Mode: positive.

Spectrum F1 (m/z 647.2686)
647.2679(100) C31H44NaO13+ precursor / 288.1332(22) C15H21NaO4+• / 351.1051(15) C15H20NaO8+ / 485.2141(15) C25H34NaO8+ / 365.1209(13) C16H22NaO8+ / 381.1165(5) C16H22NaO9+ / 363.1051(3) C16H20NaO8+ / 219.0625(3) C10H12NaO4+ / 175.0368(3) C8H8NaO3+ / 337.0911(3) / 563.6096(2) / 542.7803(2) / 384.4378(2) / 263.2893(2) / 558.6486(2) / 160.0236(2)
What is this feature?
Likely formula C31H44O13 ([M+Na]+, ion C31H44NaO13+). (p = 0.95). Eluted at 6.4 min.

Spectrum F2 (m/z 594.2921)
311.1281(100) C19H19O4+ / 137.0599(99) C8H9O2+ / 175.0758(42) C11H11O2+ / 323.1281(36) C20H19O4+ / 161.0598(29) C10H9O2+ / 279.1019(27) C18H15O3+ / 341.1387(12) C20H21O5+ / 187.0758(12) C12H11O2+ / 291.1019(10) C19H15O3+ / 251.1070(8) C17H15O2+ / 177.0901(8) / 205.0864(5) C12H13O3+ / 333.9073(4) / 207.0995(4)
Annotation?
Likely formula C30H40O11 ([M+NH4]+, ion C30H44NO11+). Likely class: 2-arylbenzofuran flavonoids. (p = 0.98). Eluted at 6.6 min.
Possible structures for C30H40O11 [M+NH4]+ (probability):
CCCCOCC=Cc1cc(OC)c2c(c1)C(CO)C(c1ccc(OC3OC(CO)C(O)C(O)C3O)c(OC)c1)O2 (in silico), p=12%
other, p=88%

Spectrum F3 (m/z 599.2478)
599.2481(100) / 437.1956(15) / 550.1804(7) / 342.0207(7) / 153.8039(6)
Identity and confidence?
Likely formula C30H40O11 ([M+Na]+, ion C30H40NaO11+). Likely class: 2-arylbenzofuran flavonoids. This ion alone may not settle the call. (p = 0.91). Eluted at 6.6 min.

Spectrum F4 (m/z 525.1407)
525.1402(100) C27H25O11+ precursor / 507.1285(22) C27H23O10+ (H2O lost) / 287.0554(19) C15H11O6+ / 315.0502(17) C16H11O7+ / 495.1301(6) C26H23O10+ (CH2O lost) / 371.0777(5) C19H15O8+ / 317.0656(3) C16H13O7+ / 333.9165(3) / 316.0571(3) C16H12O7+• / 191.0704(2) C11H11O3+ / 192.0786(2) / 315.0841(1) / 178.0634(1) / 167.0697(1) C9H11O3+ / 271.1641(1) / 161.0601(1) C10H9O2+ / 327.0508(1) C17H11O7+ / 357.0622(1) C18H13O8+ / 82.8974(1) / 177.0550(1) C10H9O3+
Identity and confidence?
Likely formula C27H24O11 ([M+H]+, ion C27H25O11+). (p = 0.97). Eluted at 6.7 min.
Possible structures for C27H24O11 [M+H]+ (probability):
Palstatin, COc1cc(C2Oc3cc(-c4cc(=O)c5c(O)cc(O)cc5o4)cc(OC)c3OC2CO)cc(OC)c1O, p=48%
other, p=52%

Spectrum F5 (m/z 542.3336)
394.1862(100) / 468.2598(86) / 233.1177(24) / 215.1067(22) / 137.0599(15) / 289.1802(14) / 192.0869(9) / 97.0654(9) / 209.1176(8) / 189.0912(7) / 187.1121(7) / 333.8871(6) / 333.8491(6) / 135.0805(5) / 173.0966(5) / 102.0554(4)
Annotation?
No confident match or formula. Eluted at 6.9 min.

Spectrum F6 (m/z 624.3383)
265.1801(100) C16H25O3+ / 135.0806(40) C9H11O+ / 383.1704(30) C19H27O8+ / 173.0962(22) C12H13O+ / 209.1174(18) C12H17O3+ / 191.1069(18) C12H15O2+ / 365.1604(12) C19H25O7+ / 131.1072(7) C7H15O2+ / 249.0967(6) C10H17O7+ / 161.0961(5) C11H13O+ / 337.1653(5) C18H25O6+
What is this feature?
Likely formula C32H46O11 ([M+NH4]+, ion C32H50NO11+). Likely class: Benzene and substituted derivatives. (p = 0.93). Eluted at 7.1 min.

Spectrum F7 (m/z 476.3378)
432.3113(100) C26H42NO4+ (C2H4O lost) / 302.1754(73) C18H24NO3+ / 476.3376(36) C28H46NO5+ precursor / 358.2380(23) C22H32NO3+ / 402.2645(21) C24H36NO4+ (C4H10O lost) / 258.1490(14) C16H20NO2+ / 328.1910(7) / 346.2016(5) C20H28NO4+
Which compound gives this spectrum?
The ion is best explained as C28H46NO5+. Eluted at 7.2 min.

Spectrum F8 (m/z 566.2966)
265.1800(100) C16H25O3+ / 135.0806(54) C9H11O+ / 325.1284(52) C16H21O7+ / 173.0963(52) C12H13O+ / 307.1178(13) C16H19O6+ / 191.0553(10) C7H11O6+ / 131.1069(8) C7H15O2+ / 191.1064(7) C12H15O2+ / 209.1170(5) C12H17O3+
Best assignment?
Likely formula C29H40O10 ([M+NH4]+, ion C29H44NO10+). Likely class: Benzene and substituted derivatives. (p = 0.99). Eluted at 7.5 min.

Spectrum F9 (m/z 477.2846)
209.1174(100) C12H17O3+ / 336.2620(28) / 135.0807(27) C9H11O+ / 385.2379(24) C24H33O4+ (C3H8O3 lost) / 459.2750(19) C27H39O6+ (H2O lost) / 367.2265(15) C24H31O3+ / 173.0963(13) C12H13O+ / 477.2857(12) C27H41O7+ precursor / 189.1128(7) C9H17O4+ / 125.0963(6) C8H13O+ / 403.2470(6) C24H35O5+ (C3H6O2 lost) / 349.2156(5) C24H29O2+ / 273.1478(5) C17H21O3+ / 309.2064(4) C18H29O4+
Which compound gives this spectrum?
The ion is C27H41O7+. Likely class: Benzene and substituted derivatives. (p = 0.93). Eluted at 7.5 min.

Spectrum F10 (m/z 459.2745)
459.2744(100) C27H39O6+ precursor / 367.2269(43) C24H31O3+ (C3H8O3 lost) / 385.2376(39) C24H33O4+ (C3H6O2 lost) / 349.2164(15) C24H29O2+ / 193.1226(14) C12H17O2+ / 273.1485(12) C17H21O3+ / 403.2487(9) C24H35O5+ (C3H4O lost) / 125.0963(8) C8H13O+ / 189.1132(7) C9H17O4+ / 339.2334(7) C23H31O2+ / 81.0340(6) C5H5O+ / 441.2634(6) C27H37O5+ (H2O lost) / 97.1015(6) C7H13+ / 357.2427(5) C23H33O3+ / 121.0648(4) C8H9O+ / 209.1173(4) C12H17O3+ / 175.1118(4) C12H15O+ / 233.1534(4) C15H21O2+ / 81.0705(4) C6H9+ / 135.0806(4) C9H11O+ / 147.1169(4) C11H15+ / 107.0860(4) C8H11+ / 109.1013(3) C8H13+ / 173.0966(3) C12H13O+ / 67.0551(3) C5H7+ / 131.0856(3) C10H11+ / 93.0704(3) C7H9+ / 255.1377(3) C17H19O2+ / 119.0856(3) C9H11+ / 153.0904(3) C9H13O2+ / 107.0496(3) C7H7O+ / 157.1015(3) C12H13+ / 83.0862(3) C6H11+ / 245.1537(3) C16H21O2+ / 405.2393(3) / 79.0549(2) C6H7+
What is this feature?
The ion is C27H39O6+. (p = 0.96). Eluted at 7.6 min.

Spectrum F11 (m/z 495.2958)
219.1382(100) C14H19O2+ / 259.1542(68) C13H23O5+ / 293.1751(56) C17H25O4+ / 109.0652(49) C7H9O+ / 191.1433(40) C13H19O+ / 477.2853(25) C27H41O7+ (H2O lost) / 121.1015(24) C9H13+ / 139.1120(20) C9H15O+ / 385.2378(16) C24H33O4+ / 135.0805(14) C9H11O+ / 173.1327(13) C13H17+ / 403.2484(13) C24H35O5+ (C3H8O3 lost) / 185.1177(12) C10H17O3+ / 367.2272(12) C24H31O3+ / 93.0705(12) C7H9+ / 184.0736(12) C9H12O4+• / 125.0966(11) C8H13O+ / 107.0860(11) C8H11+ / 149.0966(10) C10H13O+ / 459.2744(10) C27H39O6+ (2 H2O lost) / 81.0704(10) C6H9+ / 201.1281(10) C14H17O+ / 131.0857(8) C10H11+ / 495.2970(8) C27H43O8+ precursor / 71.0500(8) C4H7O+ / 95.0862(7) C7H11+ / 121.0652(7) C8H9O+ / 163.1119(6) C11H15O+ / 189.1126(6) C9H17O4+ / 107.0496(6) C7H7O+ / 123.0809(6) C8H11O+ / 57.0343(6) C3H5O+ / 119.0859(6) C9H11+ / 79.0550(6) C6H7+ / 167.1070(6) C10H15O2+ / 223.1331(5) C13H19O3+
Best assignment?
The ion is C27H43O8+. (p = 0.97). Eluted at 7.6 min.

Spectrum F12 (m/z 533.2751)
265.1801(100) C16H25O3+ / 135.0807(97) C9H11O+ / 173.0963(58) C12H13O+ / 209.1175(54) C12H17O3+ / 175.0603(52) C7H11O5+ / 309.1336(35) C16H21O6+ / 191.1070(15) C12H15O2+ / 131.1070(12) C7H15O2+ / 75.0450(9) C3H7O2+ / 57.0344(8) C3H5O+ / 177.0890(8) / 101.0241(7) C4H5O3+ / 133.0651(7) C9H9O+ / 175.1122(6) C12H15O+
Which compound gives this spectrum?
Likely formula C29H40O9 ([M+H]+, ion C29H41O9+). Likely class: Benzene and substituted derivatives. (p = 0.99). Eluted at 7.6 min.

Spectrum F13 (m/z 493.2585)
135.0807(100) C9H11O+ / 209.1173(47) C12H17O3+ / 325.1799(18) C21H25O3+ / 493.2600(14) C30H37O6+ precursor / 173.0963(10) C12H13O+ / 191.1072(4) C12H15O2+
Best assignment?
Likely formula C30H36O6 ([M+H]+, ion C30H37O6+). Likely class: Benzene and substituted derivatives. (p = 0.93). Eluted at 7.8 min.
Possible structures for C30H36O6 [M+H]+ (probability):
C=C(C)c1ccc(OCC(O)COc2ccc(C(C)(C)c3ccc(OCC(O)CO)cc3)cc2)cc1 (in silico), p=18%
other, p=82%

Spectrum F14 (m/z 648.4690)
648.4689(100) C34H66NO10+ precursor / 133.0861(99) / 89.0603(86) / 277.2162(56) C18H29O2+ / 177.1125(42) / 603.4112(30) C32H59O10+ (C2H7N lost) / 57.0708(29) C4H9+ / 233.1907(25) C16H25O+ / 165.0911(19) C10H13O2+ / 87.0449(17) C4H7O2+ / 209.1174(14) C12H17O3+ / 321.2415(14) C20H33O3+ / 491.2861(13) C24H43O10+ / 121.0651(10) C8H9O+ / 147.0804(9) C10H11O+ / 259.2047(7) C18H27O+ / 211.1337(7) C12H19O3+ / 175.0975(6) C8H15O4+ / 191.1073(6) C12H15O2+ / 615.3337(6) / 246.0183(5) / 494.0779(5) / 131.0700(5) C6H11O3+ / 163.0725(5) / 62.0732(5) / 93.1022(5) / 136.0933(4) / 100.8949(4)
Best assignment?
Likely formula C34H62O10 ([M+NH4]+, ion C34H66NO10+). Likely class: Benzene and substituted derivatives. (p = 0.95). Eluted at 8.2 min.
Possible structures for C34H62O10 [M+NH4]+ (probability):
CCOCCOCCOCCOCCOCCOCCOCCOCCOCCOc1ccc(C(C)(C)CC(C)(C)C)cc1 (in silico), p=19%
other, p=81%

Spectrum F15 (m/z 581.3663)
581.3667(100) C30H54NaO9+ precursor / 259.0968(32) C15H15O4+ / 97.0654(12) C6H9O+ / 163.0391(6) C9H7O3+ / 215.0703(5) C13H11O3+ / 315.1577(4) / 243.1018(2) C15H15O3+ / 115.0760(2) C6H11O2+ / 241.0849(2)
Best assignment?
Likely formula C30H54O9 ([M+Na]+, ion C30H54NaO9+). This ion alone may not settle the call. (p = 0.93). Eluted at 8.2 min.

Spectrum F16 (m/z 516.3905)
516.3912(100) C28H54NO7+ precursor / 359.2069(54) C18H31O7+ / 471.3315(45) C26H47O7+ (C2H7N lost) / 133.0861(38) / 89.0604(30) / 165.0914(21) C10H13O2+ / 277.2161(21) C18H29O2+ / 177.1121(17) / 121.0652(12) C8H9O+ / 209.1178(11) C12H17O3+ / 57.0708(10) C4H9+ / 233.1898(8) C16H25O+ / 315.1802(5) C16H27O6+ / 321.2429(5) / 488.1319(4) / 223.1327(4) C13H19O3+ / 82.9153(4) / 239.0564(4) / 467.3940(4)
Best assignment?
Likely formula C28H50O7 ([M+NH4]+, ion C28H54NO7+). (p = 0.91). Eluted at 8.2 min.

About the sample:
Organism or sample type: Berberis aquifolium
Mass spectrometer: Orbitrap Fusion
Study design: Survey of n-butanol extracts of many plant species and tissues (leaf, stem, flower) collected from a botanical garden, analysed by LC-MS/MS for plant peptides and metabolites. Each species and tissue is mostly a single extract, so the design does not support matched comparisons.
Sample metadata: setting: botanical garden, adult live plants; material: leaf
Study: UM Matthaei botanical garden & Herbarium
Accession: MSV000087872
